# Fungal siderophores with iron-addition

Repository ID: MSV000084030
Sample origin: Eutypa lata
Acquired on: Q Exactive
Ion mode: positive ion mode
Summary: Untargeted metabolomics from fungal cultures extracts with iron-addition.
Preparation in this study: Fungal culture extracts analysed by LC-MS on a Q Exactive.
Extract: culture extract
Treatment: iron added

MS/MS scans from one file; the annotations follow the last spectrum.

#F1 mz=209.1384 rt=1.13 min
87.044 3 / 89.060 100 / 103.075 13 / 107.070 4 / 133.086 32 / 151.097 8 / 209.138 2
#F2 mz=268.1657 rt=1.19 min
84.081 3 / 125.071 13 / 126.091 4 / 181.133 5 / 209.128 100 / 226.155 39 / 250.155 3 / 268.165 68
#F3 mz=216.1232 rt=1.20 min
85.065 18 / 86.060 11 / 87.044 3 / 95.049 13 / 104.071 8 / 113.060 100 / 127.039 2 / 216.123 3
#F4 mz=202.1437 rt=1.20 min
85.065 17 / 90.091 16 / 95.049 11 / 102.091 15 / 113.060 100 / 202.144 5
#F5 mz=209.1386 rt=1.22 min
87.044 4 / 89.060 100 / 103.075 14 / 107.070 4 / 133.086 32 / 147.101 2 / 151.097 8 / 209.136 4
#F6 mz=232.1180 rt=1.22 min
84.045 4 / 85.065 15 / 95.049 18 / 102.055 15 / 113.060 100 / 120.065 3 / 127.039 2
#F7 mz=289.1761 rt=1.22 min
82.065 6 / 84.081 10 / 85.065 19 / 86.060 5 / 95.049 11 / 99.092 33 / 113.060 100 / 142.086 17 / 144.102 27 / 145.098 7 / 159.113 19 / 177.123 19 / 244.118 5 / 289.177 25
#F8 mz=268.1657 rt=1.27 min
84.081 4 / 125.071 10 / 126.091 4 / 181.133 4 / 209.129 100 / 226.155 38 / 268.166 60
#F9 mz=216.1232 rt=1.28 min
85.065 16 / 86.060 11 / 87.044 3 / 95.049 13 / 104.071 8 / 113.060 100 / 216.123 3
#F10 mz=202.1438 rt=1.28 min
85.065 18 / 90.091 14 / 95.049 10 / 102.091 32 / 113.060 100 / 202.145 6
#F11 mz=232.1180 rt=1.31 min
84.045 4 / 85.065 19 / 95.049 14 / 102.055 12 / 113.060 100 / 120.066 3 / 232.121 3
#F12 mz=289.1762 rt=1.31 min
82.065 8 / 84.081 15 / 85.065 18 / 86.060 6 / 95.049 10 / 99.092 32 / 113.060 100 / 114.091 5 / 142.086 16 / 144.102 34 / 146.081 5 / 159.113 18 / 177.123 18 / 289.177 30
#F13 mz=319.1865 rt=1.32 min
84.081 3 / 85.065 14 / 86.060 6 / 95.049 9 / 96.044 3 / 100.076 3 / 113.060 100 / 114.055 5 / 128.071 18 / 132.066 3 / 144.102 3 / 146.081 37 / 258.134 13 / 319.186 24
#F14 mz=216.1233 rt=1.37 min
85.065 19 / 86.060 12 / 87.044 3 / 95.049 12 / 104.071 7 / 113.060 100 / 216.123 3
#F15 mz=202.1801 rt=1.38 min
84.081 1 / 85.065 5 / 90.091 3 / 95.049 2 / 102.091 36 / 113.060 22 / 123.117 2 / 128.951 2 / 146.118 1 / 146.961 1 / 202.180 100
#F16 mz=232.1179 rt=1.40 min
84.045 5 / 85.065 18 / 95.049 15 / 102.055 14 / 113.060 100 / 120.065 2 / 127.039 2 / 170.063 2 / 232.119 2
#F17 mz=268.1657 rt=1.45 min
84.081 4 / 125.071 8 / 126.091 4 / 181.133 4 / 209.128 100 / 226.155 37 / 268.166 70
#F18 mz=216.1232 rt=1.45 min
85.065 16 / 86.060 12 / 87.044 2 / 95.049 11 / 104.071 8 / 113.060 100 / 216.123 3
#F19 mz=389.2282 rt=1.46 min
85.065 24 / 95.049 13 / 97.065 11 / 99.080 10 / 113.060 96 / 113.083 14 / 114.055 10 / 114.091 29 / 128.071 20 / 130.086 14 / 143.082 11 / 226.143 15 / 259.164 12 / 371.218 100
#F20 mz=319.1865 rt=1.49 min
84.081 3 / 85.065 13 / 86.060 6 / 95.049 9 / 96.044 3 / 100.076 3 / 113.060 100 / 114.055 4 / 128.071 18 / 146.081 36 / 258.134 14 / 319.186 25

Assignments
F1 (209.1384): Main product ions: 133.086 C6H13O3+, 103.075 C5H11O2+, 89.060 C4H9O2+. Ion C9H21O5+, likely [M+H]+ of C9H20O5; structure open. Class: Organooxygen compounds. Estimated probability 0.98.
Structure candidates for C9H20O5 [M+H]+, most likely first: 0.16 2-[2-[2-(2-hydroxyethoxy)ethoxy]ethoxy]propan-1-ol, CC(CO)OCCOCCOCCO (in silico); 0.06 COCCOCCOCCOCCO; 0.78 something else
F2 (268.1657): Ion C13H22N3O3+, likely [M+H]+ of C13H21N3O3; structure open. Class: Carboxylic acids and derivatives.
Structure candidates for C13H21N3O3 [M+H]+, most likely first: 0.21 CC(=O)NCCCCC1NC(=O)C2CCCN2C1=O (in silico); 0.79 something else
F3 (216.1232): The ion is C10H18NO4+. Class: Carboxylic acids and derivatives.
F4 (202.1437): Fragment formulas: 113.060 C6H9O2+, 102.091 C5H12NO+, 95.049 C6H7O+, 90.091 C4H12NO+, 85.065 C5H9O+. The ion is C10H20NO3+. Estimated probability 1.00.
F5 (209.1386): Main product ions: 133.086 C6H13O3+, 89.060 C4H9O2+. Ion C9H21O5+, likely [M+H]+ of C9H20O5; structure open. Class: Organooxygen compounds. Estimated probability 0.98.
Structure candidates for C9H20O5 [M+H]+, most likely first: 0.16 2-[2-[2-(2-hydroxyethoxy)ethoxy]ethoxy]propan-1-ol, CC(CO)OCCOCCOCCO (in silico); 0.06 COCCOCCOCCOCCO; 0.78 something else
F6 (232.1180): Ion C10H18NO5+, likely [M+H]+ of C10H17NO5; structure open. Estimated probability 0.92.
F7 (289.1761): Ion C13H25N2O5+, likely [M+H]+ of C13H24N2O5; structure open.
Structure candidates for C13H24N2O5 [M+H]+, most likely first: 0.22 CNC(CCCN(O)C(=O)C=C(C)CCO)C(=O)OC (in silico); 0.78 something else
F8 (268.1657): Ion C13H22N3O3+, likely [M+H]+ of C13H21N3O3; structure open. Class: Carboxylic acids and derivatives.
Structure candidates for C13H21N3O3 [M+H]+, most likely first: 0.21 CC(=O)NCCCCC1NC(=O)C2CCCN2C1=O (in silico); 0.79 something else
F9 (216.1232): The ion is C10H18NO4+. Class: Carboxylic acids and derivatives.
F10 (202.1438): The ion is C10H20NO3+.
F11 (232.1180): Fragments: 113.060 C6H9O2+, 102.055 C4H8NO2+, 95.049 C6H7O+, 85.065 C5H9O+. Ion C10H18NO5+, likely [M+H]+ of C10H17NO5; structure open. Estimated probability 0.92.
F12 (289.1762): Ion C13H25N2O5+, likely [M+H]+ of C13H24N2O5; structure open.
Structure candidates for C13H24N2O5 [M+H]+, most likely first: 0.22 CNC(CCCN(O)C(=O)C=C(C)CCO)C(=O)OC (in silico); 0.78 something else
F13 (319.1865): Ion formula probably C14H27N2O6+.
F14 (216.1233): The ion is C10H18NO4+. Class: Carboxylic acids and derivatives. Estimated probability 1.00.
F15 (202.1801): Formula C11H23NO2, ion [M+H]+. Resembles 4-Hydroxy-1-(2-hydroxyethyl)-2,2,6,6-tetramethylpiperidine (CC1(C)CC(O)CC(C)(C)N1CCO) but not peak for peak; possibly an isomer.
F16 (232.1179): Ion C10H18NO5+, likely [M+H]+ of C10H17NO5; structure open.
F17 (268.1657): Ion C13H22N3O3+, likely [M+H]+ of C13H21N3O3; structure open. Class: Carboxylic acids and derivatives.
Structure candidates for C13H21N3O3 [M+H]+, most likely first: 0.21 CC(=O)NCCCCC1NC(=O)C2CCCN2C1=O (in silico); 0.79 something else
F18 (216.1232): The ion is C10H18NO4+. Class: Carboxylic acids and derivatives. Estimated probability 1.00.
F19 (389.2282): Peaks explained: 371.218 C18H31N2O6+, 226.143 C12H20NO3+, 128.071 C6H10NO2+, 114.091 C6H12NO+, 113.060 C6H9O2+, 85.065 C5H9O+. Ion formula probably C18H33N2O7+. Estimated probability 0.70.
F20 (319.1865): Ion formula probably C14H27N2O6+. Estimated probability 0.69.
